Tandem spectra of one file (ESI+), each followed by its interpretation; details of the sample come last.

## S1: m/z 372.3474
	283.3355 <100> C20H43+
	354.2341 <5>
	355.1443 <2>
Interpretation: Ion formula C22H46NO3+; adduct and structure open. Confidence 0.94. Observed at 76.7 min. Collision energy 35.

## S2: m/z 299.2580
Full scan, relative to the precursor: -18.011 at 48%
	281.2481 <100> C18H33O2+
	239.1880 <16>
	253.2847 <6>
	211.2407 <6>
	282.1175 <6>
	229.0943 <5>
	174.9957 <4>
	255.1631 <4>
	258.1040 <3>
	125.0799 <3>
	258.8235 <3>
	147.1376 <2>
	218.9881 <2>
	173.1602 <2>
Interpretation: Ion formula C18H35O3+; adduct and structure open. Confidence 0.99. Observed at 97.2 min. Collision energy 35.
Chance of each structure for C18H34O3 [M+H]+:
- 0.06 10-Oxooctadecanoic acid, CCCCCCCCC(=O)CCCCCCCCC(=O)O
- 0.05 4-Oxooctadecanoic acid, CCCCCCCCCCCCCCC(=O)CCC(=O)O
- 0.05 12-Oxooctadecanoic acid, CCCCCCC(=O)CCCCCCCCCCC(=O)O
- 0.84 none of these

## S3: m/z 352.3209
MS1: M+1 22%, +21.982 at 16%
	335.2936 <100> C22H39O2+
	334.3550 <16>
	317.3423 <8>
	299.2318 <4>
	193.0717 <2>
	221.2013 <1>
	276.1087 <1>
	150.9385 <1>
	289.3021 <1>
	181.0362 <1>
Interpretation: Ion formula C22H42NO2+; adduct and structure open. Confidence 0.92. Observed at 102.4 min. Collision energy 35.

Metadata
Instrument: LTQ-FT (Thermo Fisher Scientific)
Run details: blank injection
Study: LC-MS analysis of parsley
